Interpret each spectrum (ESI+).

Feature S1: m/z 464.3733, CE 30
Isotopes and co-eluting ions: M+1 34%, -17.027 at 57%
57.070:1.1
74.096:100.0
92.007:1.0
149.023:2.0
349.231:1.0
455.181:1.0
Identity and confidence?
Best ion formula, uncertain: C28H50NO4+. Elutes at 1468 s.
Fragment ions: 74.096: C4H12N+

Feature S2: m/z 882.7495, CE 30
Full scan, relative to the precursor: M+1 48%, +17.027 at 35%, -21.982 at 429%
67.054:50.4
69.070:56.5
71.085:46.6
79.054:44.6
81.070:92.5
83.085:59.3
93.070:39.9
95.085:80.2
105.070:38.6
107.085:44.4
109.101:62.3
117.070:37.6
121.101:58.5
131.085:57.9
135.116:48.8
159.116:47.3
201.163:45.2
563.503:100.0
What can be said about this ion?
Best ion formula, uncertain: C56H100NO6+. Elutes at 1469 s.
Fragment ions: 563.503: C36H67O4+ | 201.163: C15H21+ | 159.116: C12H15+ | 135.116: C10H15+ | 131.085: C10H11+ | 121.101: C9H13+ | 117.070: C9H9+ | 109.101: C8H13+ | 107.085: C8H11+ | 105.070: C8H9+ | 95.085: C7H11+ | 93.070: C7H9+ | 83.085: C6H11+ | 81.070: C6H9+ | 79.054: C6H7+ | 71.085: C5H11+ | 69.070: C5H9+ | 67.054: C5H7+

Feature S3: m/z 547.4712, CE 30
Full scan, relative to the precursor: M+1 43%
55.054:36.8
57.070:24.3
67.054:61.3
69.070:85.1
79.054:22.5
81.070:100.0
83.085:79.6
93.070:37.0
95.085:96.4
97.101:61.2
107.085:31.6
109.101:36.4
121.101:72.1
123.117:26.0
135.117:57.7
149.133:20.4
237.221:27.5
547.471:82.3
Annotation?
Composition C35H63O4+; not identified further. Likely class: Glycerolipids. Elutes at 1470 s.
Fragment ions: 547.471: precursor | 237.221: C16H29O+ | 149.133: C11H17+ | 135.117: C10H15+ | 123.117: C9H15+ | 121.101: C9H13+ | 109.101: C8H13+ | 107.085: C8H11+ | 97.101: C7H13+ | 95.085: C7H11+ | 93.070: C7H9+ | 83.085: C6H11+ | 81.070: C6H9+ | 79.054: C6H7+ | 69.070: C5H9+ | 67.054: C5H7+ | 57.070: C4H9+ | 55.054: C4H7+

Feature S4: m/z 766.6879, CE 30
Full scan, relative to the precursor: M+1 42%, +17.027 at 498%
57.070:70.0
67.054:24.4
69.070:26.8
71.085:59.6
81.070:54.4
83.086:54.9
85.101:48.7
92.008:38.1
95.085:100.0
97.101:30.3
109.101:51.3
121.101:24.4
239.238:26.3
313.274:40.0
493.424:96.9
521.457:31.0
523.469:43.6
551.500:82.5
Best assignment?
Composition C47H92NO6+; not identified further. Likely class: Glycerolipids. Elutes at 1470 s.
Fragment ions: 551.500: C35H67O4+ | 523.469: C33H63O4+ | 521.457: C33H61O4+ | 493.424: C31H57O4+ | 121.101: C9H13+ | 109.101: C8H13+ | 97.101: C7H13+ | 95.085: C7H11+ | 85.101: C6H13+ | 83.086: C6H11+ | 81.070: C6H9+ | 71.085: C5H11+ | 69.070: C5H9+ | 67.054: C5H7+ | 57.070: C4H9+

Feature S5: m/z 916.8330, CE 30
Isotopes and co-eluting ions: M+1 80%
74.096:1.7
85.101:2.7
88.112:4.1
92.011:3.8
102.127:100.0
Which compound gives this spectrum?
Composition C58H110NO6+; not identified further. Likely class: Glycerolipids. Elutes at 1471 s.

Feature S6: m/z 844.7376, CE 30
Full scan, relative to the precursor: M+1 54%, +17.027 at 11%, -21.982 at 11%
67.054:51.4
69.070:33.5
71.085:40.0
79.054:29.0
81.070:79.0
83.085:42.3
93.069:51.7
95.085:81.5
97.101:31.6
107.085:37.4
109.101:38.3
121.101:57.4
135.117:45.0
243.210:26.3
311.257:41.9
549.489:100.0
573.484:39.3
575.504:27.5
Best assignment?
Level 3: TG 50:4 | C53H94O6 | [M+NH4]+. Sum composition; the individual chains are not resolved. Elutes at 1471 s.
Fragment ions: 311.257: C19H35O3+ | 243.210: C18H27+ | 135.117: C10H15+ | 121.101: C9H13+ | 109.101: C8H13+ | 107.085: C8H11+ | 97.101: C7H13+ | 95.085: C7H11+ | 93.069: C7H9+ | 83.085: C6H11+ | 81.070: C6H9+ | 79.054: C6H7+ | 71.085: C5H11+ | 69.070: C5H9+ | 67.054: C5H7+

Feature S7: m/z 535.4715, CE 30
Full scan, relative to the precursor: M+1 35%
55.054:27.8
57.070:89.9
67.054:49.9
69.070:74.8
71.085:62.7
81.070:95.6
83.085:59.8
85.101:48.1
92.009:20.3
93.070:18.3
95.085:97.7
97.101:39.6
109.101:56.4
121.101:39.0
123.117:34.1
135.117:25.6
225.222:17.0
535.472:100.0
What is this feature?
Composition C34H63O4+; not identified further. Likely class: Glycerolipids. Elutes at 1472 s.
Fragment ions: 535.472: precursor | 135.117: C10H15+ | 123.117: C9H15+ | 121.101: C9H13+ | 109.101: C8H13+ | 97.101: C7H13+ | 95.085: C7H11+ | 93.070: C7H9+ | 85.101: C6H13+ | 83.085: C6H11+ | 81.070: C6H9+ | 71.085: C5H11+ | 69.070: C5H9+ | 67.054: C5H7+ | 57.070: C4H9+ | 55.054: C4H7+

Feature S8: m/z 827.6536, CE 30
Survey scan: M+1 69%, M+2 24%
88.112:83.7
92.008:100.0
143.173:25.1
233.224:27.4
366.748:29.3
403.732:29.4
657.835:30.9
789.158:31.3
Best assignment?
No annotation. Elutes at 1473 s.

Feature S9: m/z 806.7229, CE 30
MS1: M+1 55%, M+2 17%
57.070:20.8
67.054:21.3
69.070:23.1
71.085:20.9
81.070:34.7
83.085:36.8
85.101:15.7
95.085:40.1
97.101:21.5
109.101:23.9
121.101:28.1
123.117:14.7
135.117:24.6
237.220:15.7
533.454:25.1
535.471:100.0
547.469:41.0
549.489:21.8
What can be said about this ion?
Level 3: TG 47:2 | C50H92O6 | [M+NH4]+. Elutes at 1473 s.
Fragment ions: 535.471: C34H63O4+ | 533.454: C34H61O4+ | 237.220: C16H29O+ | 135.117: C10H15+ | 123.117: C9H15+ | 121.101: C9H13+ | 109.101: C8H13+ | 97.101: C7H13+ | 95.085: C7H11+ | 85.101: C6H13+ | 83.085: C6H11+ | 81.070: C6H9+ | 71.085: C5H11+ | 69.070: C5H9+ | 67.054: C5H7+ | 57.070: C4H9+

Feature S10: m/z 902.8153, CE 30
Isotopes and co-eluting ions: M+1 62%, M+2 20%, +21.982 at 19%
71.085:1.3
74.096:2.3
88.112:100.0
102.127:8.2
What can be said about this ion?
Composition C57H108NO6+; not identified further. Likely class: Glycerolipids. Elutes at 1473 s.

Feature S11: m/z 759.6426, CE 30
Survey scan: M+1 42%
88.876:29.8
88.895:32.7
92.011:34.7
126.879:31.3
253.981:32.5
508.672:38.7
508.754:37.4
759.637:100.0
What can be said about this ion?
Unknown. Elutes at 1473 s.

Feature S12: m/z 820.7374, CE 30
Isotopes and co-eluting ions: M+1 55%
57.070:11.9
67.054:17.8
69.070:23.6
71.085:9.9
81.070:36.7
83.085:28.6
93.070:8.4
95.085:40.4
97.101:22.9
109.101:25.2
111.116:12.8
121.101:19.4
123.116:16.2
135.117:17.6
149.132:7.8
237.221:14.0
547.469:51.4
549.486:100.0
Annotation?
triacylglycerol; TG 48:2; C51H94O6; [M+NH4]+. Sum composition; the individual chains are not resolved. Elutes at 1476 s.
Fragment ions: 549.486: C35H65O4+ | 547.469: C35H63O4+ | 237.221: C16H29O+ | 149.132: C11H17+ | 135.117: C10H15+ | 123.116: C9H15+ | 121.101: C9H13+ | 111.116: C8H15+ | 109.101: C8H13+ | 97.101: C7H13+ | 95.085: C7H11+ | 93.070: C7H9+ | 83.085: C6H11+ | 81.070: C6H9+ | 71.085: C5H11+ | 69.070: C5H9+ | 67.054: C5H7+ | 57.070: C4H9+

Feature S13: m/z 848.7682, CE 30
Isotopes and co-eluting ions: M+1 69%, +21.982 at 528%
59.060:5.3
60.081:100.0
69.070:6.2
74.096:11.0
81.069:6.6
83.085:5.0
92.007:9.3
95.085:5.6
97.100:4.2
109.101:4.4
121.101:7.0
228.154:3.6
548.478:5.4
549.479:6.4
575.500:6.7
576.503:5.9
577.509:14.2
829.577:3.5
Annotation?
Composition C53H102NO6+; not identified further. Likely class: Glycerolipids. Elutes at 1477 s.
Fragment ions: 575.500: C37H67O4+ | 121.101: C9H13+ | 109.101: C8H13+ | 97.100: C7H13+ | 95.085: C7H11+ | 83.085: C6H11+ | 81.069: C6H9+ | 69.070: C5H9+

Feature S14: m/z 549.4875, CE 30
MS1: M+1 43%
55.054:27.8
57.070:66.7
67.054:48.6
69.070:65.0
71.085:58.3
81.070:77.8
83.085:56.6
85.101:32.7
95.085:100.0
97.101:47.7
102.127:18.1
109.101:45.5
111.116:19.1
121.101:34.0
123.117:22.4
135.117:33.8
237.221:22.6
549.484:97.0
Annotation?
Composition C35H65O4+; not identified further. Likely class: Glycerolipids. Elutes at 1477 s.
Fragment ions: 549.484: precursor | 237.221: C16H29O+ | 135.117: C10H15+ | 123.117: C9H15+ | 121.101: C9H13+ | 111.116: C8H15+ | 109.101: C8H13+ | 97.101: C7H13+ | 95.085: C7H11+ | 85.101: C6H13+ | 83.085: C6H11+ | 81.070: C6H9+ | 71.085: C5H11+ | 69.070: C5H9+ | 67.054: C5H7+ | 57.070: C4H9+ | 55.054: C4H7+

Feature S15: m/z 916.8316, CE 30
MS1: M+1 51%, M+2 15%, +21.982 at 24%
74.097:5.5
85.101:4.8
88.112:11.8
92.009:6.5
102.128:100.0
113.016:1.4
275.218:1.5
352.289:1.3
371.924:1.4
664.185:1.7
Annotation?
Composition C58H110NO6+; not identified further. Likely class: Glycerolipids. Elutes at 1477 s.
Fragment ions: 85.101: C6H13+

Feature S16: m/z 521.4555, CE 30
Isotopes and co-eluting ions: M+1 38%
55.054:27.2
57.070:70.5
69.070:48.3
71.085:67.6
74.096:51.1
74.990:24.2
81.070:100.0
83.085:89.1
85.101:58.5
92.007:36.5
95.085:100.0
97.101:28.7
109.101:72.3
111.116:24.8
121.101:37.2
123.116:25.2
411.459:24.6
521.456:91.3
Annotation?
Likely formula C33H62O5 ([M+H-H2O]+, ion C33H61O4+). Likely class: Glycerolipids. Elutes at 1478 s.
Fragment ions: 521.456: precursor | 123.116: C9H15+ | 121.101: C9H13+ | 111.116: C8H15+ | 109.101: C8H13+ | 97.101: C7H13+ | 95.085: C7H11+ | 85.101: C6H13+ | 83.085: C6H11+ | 81.070: C6H9+ | 71.085: C5H11+ | 69.070: C5H9+ | 57.070: C4H9+ | 55.054: C4H7+

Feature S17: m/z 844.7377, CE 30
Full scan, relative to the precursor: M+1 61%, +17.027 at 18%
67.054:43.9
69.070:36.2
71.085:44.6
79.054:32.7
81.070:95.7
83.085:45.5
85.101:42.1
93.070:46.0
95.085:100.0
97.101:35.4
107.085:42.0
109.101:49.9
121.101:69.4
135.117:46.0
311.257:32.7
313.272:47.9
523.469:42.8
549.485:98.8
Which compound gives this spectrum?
[M+NH4]+ of TG 50:4, C53H94O6 (rule-based lipid annotation). Elutes at 1478 s.
Fragment ions: 549.485: C35H65O4+ | 523.469: C33H63O4+ | 313.272: C19H37O3+ | 311.257: C19H35O3+ | 135.117: C10H15+ | 121.101: C9H13+ | 109.101: C8H13+ | 107.085: C8H11+ | 97.101: C7H13+ | 95.085: C7H11+ | 93.070: C7H9+ | 85.101: C6H13+ | 83.085: C6H11+ | 81.070: C6H9+ | 79.054: C6H7+ | 71.085: C5H11+ | 69.070: C5H9+ | 67.054: C5H7+

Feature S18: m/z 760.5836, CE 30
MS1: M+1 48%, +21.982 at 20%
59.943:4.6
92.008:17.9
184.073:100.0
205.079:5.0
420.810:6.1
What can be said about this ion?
phosphatidylcholine; PC 34:1; C42H82NO8P; [M+H]+. Elutes at 1478 s.
Fragment ions: 184.073: C5H15NO4P+

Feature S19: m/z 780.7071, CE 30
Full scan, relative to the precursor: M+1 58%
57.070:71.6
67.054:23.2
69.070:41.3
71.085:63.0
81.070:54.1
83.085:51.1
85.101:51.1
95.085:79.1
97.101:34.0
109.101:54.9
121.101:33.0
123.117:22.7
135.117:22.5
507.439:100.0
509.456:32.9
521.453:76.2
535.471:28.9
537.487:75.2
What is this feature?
[M+NH4]+ of TG 45:1, C48H90O6 (rule-based lipid annotation). Only the total of carbons and double bonds is known. Elutes at 1479 s.
Fragment ions: 537.487: C34H65O4+ | 535.471: C34H63O4+ | 521.453: C33H61O4+ | 509.456: C32H61O4+ | 507.439: C32H59O4+ | 135.117: C10H15+ | 123.117: C9H15+ | 121.101: C9H13+ | 109.101: C8H13+ | 97.101: C7H13+ | 95.085: C7H11+ | 85.101: C6H13+ | 83.085: C6H11+ | 81.070: C6H9+ | 71.085: C5H11+ | 69.070: C5H9+ | 67.054: C5H7+ | 57.070: C4H9+

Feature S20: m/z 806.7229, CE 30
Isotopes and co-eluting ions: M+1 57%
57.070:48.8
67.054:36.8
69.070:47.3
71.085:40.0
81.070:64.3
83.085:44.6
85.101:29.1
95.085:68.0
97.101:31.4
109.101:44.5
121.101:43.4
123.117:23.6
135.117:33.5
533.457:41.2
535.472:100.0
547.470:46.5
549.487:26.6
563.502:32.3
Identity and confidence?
triacylglycerol; TG 47:2; C50H92O6; [M+NH4]+. Elutes at 1480 s.
Fragment ions: 563.502: C36H67O4+ | 549.487: C35H65O4+ | 547.470: C35H63O4+ | 535.472: C34H63O4+ | 135.117: C10H15+ | 123.117: C9H15+ | 121.101: C9H13+ | 109.101: C8H13+ | 97.101: C7H13+ | 95.085: C7H11+ | 85.101: C6H13+ | 83.085: C6H11+ | 81.070: C6H9+ | 71.085: C5H11+ | 69.070: C5H9+ | 67.054: C5H7+ | 57.070: C4H9+

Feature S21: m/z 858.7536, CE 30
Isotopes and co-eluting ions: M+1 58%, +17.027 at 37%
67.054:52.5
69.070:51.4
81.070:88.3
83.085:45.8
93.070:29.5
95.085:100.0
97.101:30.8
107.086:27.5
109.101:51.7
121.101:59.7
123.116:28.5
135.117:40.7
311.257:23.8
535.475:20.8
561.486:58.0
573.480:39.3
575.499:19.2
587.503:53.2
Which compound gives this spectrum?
[M+NH4]+ of TG 51:4, C54H96O6 (rule-based lipid annotation). Sum composition; the individual chains are not resolved. Elutes at 1481 s.
Fragment ions: 587.503: C38H67O4+ | 561.486: C36H65O4+ | 311.257: C19H35O3+ | 135.117: C10H15+ | 123.116: C9H15+ | 121.101: C9H13+ | 109.101: C8H13+ | 107.086: C8H11+ | 97.101: C7H13+ | 95.085: C7H11+ | 93.070: C7H9+ | 83.085: C6H11+ | 81.070: C6H9+ | 69.070: C5H9+ | 67.054: C5H7+

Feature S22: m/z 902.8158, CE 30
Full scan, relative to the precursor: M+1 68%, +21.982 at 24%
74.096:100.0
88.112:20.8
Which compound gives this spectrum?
Composition C57H108NO6+; not identified further. Likely class: Glycerolipids. Elutes at 1481 s.

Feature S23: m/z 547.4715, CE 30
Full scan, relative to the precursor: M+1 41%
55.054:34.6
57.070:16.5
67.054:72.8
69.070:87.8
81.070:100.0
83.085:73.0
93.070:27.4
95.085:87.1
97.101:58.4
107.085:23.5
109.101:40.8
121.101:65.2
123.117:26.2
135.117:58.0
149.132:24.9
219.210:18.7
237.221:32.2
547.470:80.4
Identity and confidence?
Composition C35H63O4+; not identified further. Likely class: Glycerolipids. Elutes at 1481 s.
Fragment ions: 547.470: precursor | 237.221: C16H29O+ | 219.210: C16H27+ | 149.132: C11H17+ | 135.117: C10H15+ | 123.117: C9H15+ | 121.101: C9H13+ | 109.101: C8H13+ | 107.085: C8H11+ | 97.101: C7H13+ | 95.085: C7H11+ | 93.070: C7H9+ | 83.085: C6H11+ | 81.070: C6H9+ | 69.070: C5H9+ | 67.054: C5H7+ | 57.070: C4H9+ | 55.054: C4H7+

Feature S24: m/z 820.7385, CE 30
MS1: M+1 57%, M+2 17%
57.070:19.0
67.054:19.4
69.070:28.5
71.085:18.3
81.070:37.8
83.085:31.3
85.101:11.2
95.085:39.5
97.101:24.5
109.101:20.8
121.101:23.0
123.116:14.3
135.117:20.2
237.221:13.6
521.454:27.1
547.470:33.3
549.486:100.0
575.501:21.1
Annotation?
[M+NH4]+ of TG 48:2, C51H94O6 (rule-based lipid annotation). Elutes at 1483 s.
Fragment ions: 575.501: C37H67O4+ | 549.486: C35H65O4+ | 547.470: C35H63O4+ | 521.454: C33H61O4+ | 237.221: C16H29O+ | 135.117: C10H15+ | 123.116: C9H15+ | 121.101: C9H13+ | 109.101: C8H13+ | 97.101: C7H13+ | 95.085: C7H11+ | 85.101: C6H13+ | 83.085: C6H11+ | 81.070: C6H9+ | 71.085: C5H11+ | 69.070: C5H9+ | 67.054: C5H7+ | 57.070: C4H9+

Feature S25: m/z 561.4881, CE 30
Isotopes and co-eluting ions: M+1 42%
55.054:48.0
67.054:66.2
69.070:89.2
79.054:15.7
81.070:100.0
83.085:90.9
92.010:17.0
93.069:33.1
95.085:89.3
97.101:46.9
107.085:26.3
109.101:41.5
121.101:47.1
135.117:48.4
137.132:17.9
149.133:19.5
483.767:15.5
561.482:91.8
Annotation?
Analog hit: DG 34:1 | [M+H-H2O]+ | delta -16.0313 | -CH4. Ion formula C36H65O4+. Treat the relationship as a lead only. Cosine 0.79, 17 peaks. Elutes at 1484 s.
Fragment ions: 561.482: precursor | 149.133: C11H17+ | 137.132: C10H17+ | 135.117: C10H15+ | 121.101: C9H13+ | 109.101: C8H13+ | 107.085: C8H11+ | 97.101: C7H13+ | 95.085: C7H11+ | 93.069: C7H9+ | 83.085: C6H11+ | 81.070: C6H9+ | 79.054: C6H7+ | 69.070: C5H9+ | 67.054: C5H7+ | 55.054: C4H7+

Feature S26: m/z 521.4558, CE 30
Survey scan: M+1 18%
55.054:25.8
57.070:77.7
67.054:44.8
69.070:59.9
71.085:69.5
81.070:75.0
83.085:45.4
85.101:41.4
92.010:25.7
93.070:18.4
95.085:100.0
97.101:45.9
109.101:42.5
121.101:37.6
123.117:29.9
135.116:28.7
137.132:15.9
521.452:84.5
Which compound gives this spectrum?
Composition C33H61O4+; not identified further. Elutes at 1484 s.
Fragment ions: 521.452: precursor | 137.132: C10H17+ | 135.116: C10H15+ | 123.117: C9H15+ | 121.101: C9H13+ | 109.101: C8H13+ | 97.101: C7H13+ | 95.085: C7H11+ | 93.070: C7H9+ | 85.101: C6H13+ | 83.085: C6H11+ | 81.070: C6H9+ | 71.085: C5H11+ | 69.070: C5H9+ | 67.054: C5H7+ | 57.070: C4H9+ | 55.054: C4H7+

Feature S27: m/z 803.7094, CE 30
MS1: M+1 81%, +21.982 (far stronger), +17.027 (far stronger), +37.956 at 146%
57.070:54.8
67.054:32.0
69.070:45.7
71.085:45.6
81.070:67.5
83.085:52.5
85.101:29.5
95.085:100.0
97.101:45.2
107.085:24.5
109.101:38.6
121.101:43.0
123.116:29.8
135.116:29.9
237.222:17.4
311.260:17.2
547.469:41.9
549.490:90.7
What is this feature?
Likely formula C51H94O6 ([M+H]+, ion C51H95O6+). Likely class: Glycerolipids. Elutes at 1485 s.
Fragment ions: 547.469: C35H63O4+ | 237.222: C16H29O+ | 135.116: C10H15+ | 123.116: C9H15+ | 121.101: C9H13+ | 109.101: C8H13+ | 107.085: C8H11+ | 97.101: C7H13+ | 95.085: C7H11+ | 85.101: C6H13+ | 83.085: C6H11+ | 81.070: C6H9+ | 71.085: C5H11+ | 69.070: C5H9+ | 67.054: C5H7+ | 57.070: C4H9+

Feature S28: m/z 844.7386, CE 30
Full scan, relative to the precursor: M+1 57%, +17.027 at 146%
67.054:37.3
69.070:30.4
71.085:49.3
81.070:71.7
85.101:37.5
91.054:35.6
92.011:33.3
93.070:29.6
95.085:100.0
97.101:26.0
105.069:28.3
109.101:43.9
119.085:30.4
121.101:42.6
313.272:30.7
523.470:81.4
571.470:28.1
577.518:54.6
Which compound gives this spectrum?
Lipid: TG 50:4 (C53H94O6, [M+NH4]+). Elutes at 1485 s.
Fragment ions: 577.518: C37H69O4+ | 571.470: C37H63O4+ | 523.470: C33H63O4+ | 313.272: C19H37O3+ | 121.101: C9H13+ | 119.085: C9H11+ | 109.101: C8H13+ | 105.069: C8H9+ | 97.101: C7H13+ | 95.085: C7H11+ | 93.070: C7H9+ | 91.054: C7H7+ | 85.101: C6H13+ | 81.070: C6H9+ | 71.085: C5H11+ | 69.070: C5H9+ | 67.054: C5H7+

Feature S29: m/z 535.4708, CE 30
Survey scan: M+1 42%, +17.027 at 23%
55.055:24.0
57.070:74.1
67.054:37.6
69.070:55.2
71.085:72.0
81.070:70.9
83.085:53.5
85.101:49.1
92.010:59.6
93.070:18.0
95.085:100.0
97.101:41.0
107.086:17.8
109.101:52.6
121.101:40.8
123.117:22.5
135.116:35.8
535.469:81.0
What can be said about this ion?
Composition C34H63O4+; not identified further. Likely class: Glycerolipids. Elutes at 1486 s.
Fragment ions: 535.469: precursor | 135.116: C10H15+ | 123.117: C9H15+ | 121.101: C9H13+ | 109.101: C8H13+ | 107.086: C8H11+ | 97.101: C7H13+ | 95.085: C7H11+ | 93.070: C7H9+ | 85.101: C6H13+ | 83.085: C6H11+ | 81.070: C6H9+ | 71.085: C5H11+ | 69.070: C5H9+ | 67.054: C5H7+ | 57.070: C4H9+ | 55.055: C4H7+

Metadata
Sample origin: Mus musculus
Acquired on: Thermo Q Exactive Orbitrap
Preparation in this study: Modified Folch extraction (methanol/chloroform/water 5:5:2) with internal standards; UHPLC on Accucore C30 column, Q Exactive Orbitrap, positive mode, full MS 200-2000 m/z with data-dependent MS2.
Sample metadata: genotype: wild type; material: differentiated adipocytes (cultured cells); dose: 100 uM; strain: 3T3-L1; time: 96 h; treatment: even-chain fatty acid mix (FA 16:0, FA 16:1(9Z))
Data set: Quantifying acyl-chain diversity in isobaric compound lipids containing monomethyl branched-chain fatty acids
